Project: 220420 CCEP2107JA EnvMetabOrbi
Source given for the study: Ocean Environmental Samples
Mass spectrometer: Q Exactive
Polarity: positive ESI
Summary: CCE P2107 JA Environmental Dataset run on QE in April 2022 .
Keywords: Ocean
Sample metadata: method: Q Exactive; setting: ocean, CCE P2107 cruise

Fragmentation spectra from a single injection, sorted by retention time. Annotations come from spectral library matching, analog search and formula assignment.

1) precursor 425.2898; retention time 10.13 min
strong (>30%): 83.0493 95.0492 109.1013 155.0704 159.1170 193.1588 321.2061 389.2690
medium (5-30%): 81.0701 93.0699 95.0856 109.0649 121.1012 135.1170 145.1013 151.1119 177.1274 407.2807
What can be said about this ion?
Composition C24H41O6+; not identified further.

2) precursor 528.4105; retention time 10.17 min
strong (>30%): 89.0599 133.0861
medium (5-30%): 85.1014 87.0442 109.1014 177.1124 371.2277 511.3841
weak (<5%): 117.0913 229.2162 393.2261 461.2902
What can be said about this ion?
Ion C26H58NO9+, likely [M+NH4]+ of C26H54O9; structure open. Likely class: Organooxygen compounds.
Candidates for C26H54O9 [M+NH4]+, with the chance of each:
- CCCCCCCCCCOCCOCCOCCOCCOCCOCCOCCOCCO 0.46
- CC(C)CCCCCCCOCCOCCOCCOCCOCCOCCOCCOCCO 0.05
- not listed 0.49

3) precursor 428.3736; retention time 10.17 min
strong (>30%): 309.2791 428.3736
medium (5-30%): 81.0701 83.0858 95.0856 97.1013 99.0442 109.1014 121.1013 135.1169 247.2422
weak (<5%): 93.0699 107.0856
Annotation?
Fragment formulas: 309.2791 C20H37O2+, 95.0856 C7H11+. Composition C25H50NO4+; not identified further.

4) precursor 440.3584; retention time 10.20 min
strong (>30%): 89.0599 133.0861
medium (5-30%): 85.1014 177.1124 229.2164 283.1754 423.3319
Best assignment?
Assigned ions: 283.1754 C12H27O7+, 133.0861 C6H13O3+, 89.0599 C4H9O2+. Ion C22H50NO7+, likely [M+NH4]+ of C22H46O7; structure open. Likely class: Organooxygen compounds.
Candidates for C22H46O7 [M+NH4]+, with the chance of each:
- CCCCCCCCCCOCCOCCOCCOCCOCCOCCO 0.45
- CC(C)CCCCCCCOCCOCCOCCOCCOCCOCCO 0.06
- not listed 0.49

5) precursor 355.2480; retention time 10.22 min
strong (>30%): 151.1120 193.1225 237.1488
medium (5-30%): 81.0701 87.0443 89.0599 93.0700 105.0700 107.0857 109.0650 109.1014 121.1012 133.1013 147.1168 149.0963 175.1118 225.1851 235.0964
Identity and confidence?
Main product ions: 237.1488 C14H21O3+, 193.1225 C12H17O2+, 151.1120 C10H15O+, 133.1013 C10H13+. Ion C20H35O5+, likely [M+H]+ of C20H34O5; structure open.
Candidates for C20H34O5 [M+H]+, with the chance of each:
- CCC=CCC1C(=O)CCC1CC(=O)OCCOCCOCCCC (in silico) 0.16
- not listed 0.84

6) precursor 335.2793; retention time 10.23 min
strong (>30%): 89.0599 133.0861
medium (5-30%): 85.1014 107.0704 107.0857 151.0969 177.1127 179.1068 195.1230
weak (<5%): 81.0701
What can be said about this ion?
Fragments: 195.1230 C8H19O5+, 85.1014 C6H13+. Ion C18H39O5+, likely [M+H]+ of C18H38O5; structure open. Likely class: Organooxygen compounds.
Candidates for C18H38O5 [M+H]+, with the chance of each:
- 2-[2-[2-(2-decoxyethoxy)ethoxy]ethoxy]ethanol, CCCCCCCCCCOCCOCCOCCOCCO 0.30
- 2-[2-[2-[2-(3-methylnonoxy)ethoxy]ethoxy]ethoxy]ethanol, CCCCCCC(C)CCOCCOCCOCCOCCO 0.07
- 2-[2-[2-[2-(8-methylnonoxy)ethoxy]ethoxy]ethoxy]ethanol, CC(C)CCCCCCCOCCOCCOCCOCCO 0.06
- 2-[2-[2-[2-(7-methylnonoxy)ethoxy]ethoxy]ethoxy]ethanol, CCC(C)CCCCCCOCCOCCOCCOCCO 0.03
- not listed 0.54

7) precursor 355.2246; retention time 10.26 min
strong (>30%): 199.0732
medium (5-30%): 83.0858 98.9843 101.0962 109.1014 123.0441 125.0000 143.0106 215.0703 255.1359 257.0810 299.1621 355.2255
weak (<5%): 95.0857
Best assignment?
Fragments: 255.1359 C10H24O5P+, 199.0732 C6H16O5P+, 101.0962 C6H13O+, 98.9843 H4O4P+. Ion C16H36O6P+, likely [M+H]+ of C16H35O6P; structure open.
Candidates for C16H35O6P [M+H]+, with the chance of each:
- CCCCOCCOP(=O)(OCCCC)OCCOCCCC (in silico) 0.22
- not listed 0.78

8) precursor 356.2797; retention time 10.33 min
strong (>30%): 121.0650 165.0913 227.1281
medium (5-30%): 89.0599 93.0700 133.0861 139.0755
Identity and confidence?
Peaks explained: 227.1281 C12H19O4+, 165.0913 C10H13O2+, 121.0650 C8H9O+, 93.0700 C7H9+. Composition C20H38NO4+; not identified further.

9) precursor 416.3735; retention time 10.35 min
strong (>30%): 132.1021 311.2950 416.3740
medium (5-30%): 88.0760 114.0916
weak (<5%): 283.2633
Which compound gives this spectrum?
Peaks explained: 311.2950 C20H39O2+, 132.1021 C6H14NO2+, 114.0916 C6H12NO+, 88.0760 C4H10NO+. Composition C24H50NO4+; not identified further.

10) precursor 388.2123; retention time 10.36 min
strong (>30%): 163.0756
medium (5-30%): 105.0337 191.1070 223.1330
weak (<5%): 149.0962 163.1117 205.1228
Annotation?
Composition C22H30NO5+; not identified further.

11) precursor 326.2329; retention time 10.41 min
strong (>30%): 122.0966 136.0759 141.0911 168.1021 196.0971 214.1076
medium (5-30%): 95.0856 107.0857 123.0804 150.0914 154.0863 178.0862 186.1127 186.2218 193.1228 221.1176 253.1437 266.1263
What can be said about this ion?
Composition C18H32NO4+; not identified further.

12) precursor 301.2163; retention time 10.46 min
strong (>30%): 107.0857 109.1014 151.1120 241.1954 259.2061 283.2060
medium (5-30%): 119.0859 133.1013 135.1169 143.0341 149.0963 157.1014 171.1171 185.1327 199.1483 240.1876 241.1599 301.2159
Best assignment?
Composition C20H29O2+; not identified further.

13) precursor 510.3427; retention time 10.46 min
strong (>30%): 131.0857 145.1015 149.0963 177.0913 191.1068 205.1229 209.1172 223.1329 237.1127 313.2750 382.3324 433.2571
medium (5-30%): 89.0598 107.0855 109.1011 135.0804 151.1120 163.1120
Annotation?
Fragments: 223.1329 C13H19O3+, 149.0963 C10H13O+, 131.0857 C10H11+. Composition C28H48NO7+; not identified further.

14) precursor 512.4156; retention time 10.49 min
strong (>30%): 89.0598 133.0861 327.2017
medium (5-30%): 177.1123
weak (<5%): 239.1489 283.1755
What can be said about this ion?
Ion C26H58NO8+, likely [M+NH4]+ of C26H54O8; structure open.
Candidates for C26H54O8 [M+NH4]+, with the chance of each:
- Dodecylheptaglycol, CCCCCCCCCCCCOCCOCCOCCOCCOCCOCCOCCO 0.30
- CCCCCCCCCCC(C)OCCOCCOCCOCCOCCOCCOCCO (in silico) 0.05
- not listed 0.65

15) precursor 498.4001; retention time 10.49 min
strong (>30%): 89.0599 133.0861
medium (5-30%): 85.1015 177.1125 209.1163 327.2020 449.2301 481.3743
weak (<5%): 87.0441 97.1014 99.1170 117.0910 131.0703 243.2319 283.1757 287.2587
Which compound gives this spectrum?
Fragment formulas: 177.1125 C8H17O4+, 133.0861 C6H13O3+, 89.0599 C4H9O2+, 85.1015 C6H13+. Ion C25H56NO8+, likely [M+NH4]+ of C25H52O8; structure open. Likely class: Organooxygen compounds.
Candidates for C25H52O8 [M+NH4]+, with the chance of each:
- CCCCCCCCCCCOCCOCCOCCOCCOCCOCCOCCO 0.37
- not listed 0.63

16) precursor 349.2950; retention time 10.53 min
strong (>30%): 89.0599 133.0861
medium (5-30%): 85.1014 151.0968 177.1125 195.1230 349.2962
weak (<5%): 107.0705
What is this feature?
Peaks explained: 195.1230 C8H19O5+, 85.1014 C6H13+. Ion C19H41O5+, likely [M+H]+ of C19H40O5; structure open.
Candidates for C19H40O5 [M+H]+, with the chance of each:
- 2-[2-[2-(2-undecoxyethoxy)ethoxy]ethoxy]ethanol, CCCCCCCCCCCOCCOCCOCCOCCO 0.43
- 2-[2-[2-[2-(3-methyldecoxy)ethoxy]ethoxy]ethoxy]ethanol, CCCCCCCC(C)CCOCCOCCOCCOCCO 0.06
- 2-[2-[2-[2-(2-methyldecoxy)ethoxy]ethoxy]ethoxy]ethanol, CCCCCCCCC(C)COCCOCCOCCOCCO 0.05
- 2-[2-[2-[2-(9-methyldecoxy)ethoxy]ethoxy]ethoxy]ethanol, CC(C)CCCCCCCCOCCOCCOCCOCCO 0.04
- 2-[2-[2-[2-(4-methyldecoxy)ethoxy]ethoxy]ethoxy]ethanol, CCCCCCC(C)CCCOCCOCCOCCOCCO 0.03
- not listed 0.39

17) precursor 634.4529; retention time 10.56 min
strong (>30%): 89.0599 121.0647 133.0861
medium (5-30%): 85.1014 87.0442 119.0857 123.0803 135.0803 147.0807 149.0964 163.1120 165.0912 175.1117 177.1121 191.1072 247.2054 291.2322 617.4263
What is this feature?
[M+NH4]+ of C33H60O10. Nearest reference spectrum Nonoxynol-9, CCCCCCCCCc1ccc(OCCOCCOCCOCCOCCOCCOCCOCCOCCO)cc1; the fit is partial, so an isomer is as likely.

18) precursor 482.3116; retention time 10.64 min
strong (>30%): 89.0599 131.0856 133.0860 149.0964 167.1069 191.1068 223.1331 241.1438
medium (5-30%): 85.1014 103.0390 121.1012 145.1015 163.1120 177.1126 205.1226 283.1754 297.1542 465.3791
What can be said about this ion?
Fragments: 223.1331 C13H19O3+, 167.1069 C10H15O2+. Ion C26H44NO7+, likely [M+NH4]+ of C26H40O7; structure open.

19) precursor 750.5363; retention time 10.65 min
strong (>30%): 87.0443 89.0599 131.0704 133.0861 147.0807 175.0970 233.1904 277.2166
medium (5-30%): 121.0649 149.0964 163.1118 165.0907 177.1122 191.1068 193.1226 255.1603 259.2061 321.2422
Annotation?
Ion C39H76NO12+, likely [M+NH4]+ of C39H72O12; structure open.

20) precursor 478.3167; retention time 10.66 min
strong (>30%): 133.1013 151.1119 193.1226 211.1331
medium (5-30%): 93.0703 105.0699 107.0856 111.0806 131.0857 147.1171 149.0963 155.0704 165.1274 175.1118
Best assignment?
Best ion formula, uncertain: C27H44NO6+.
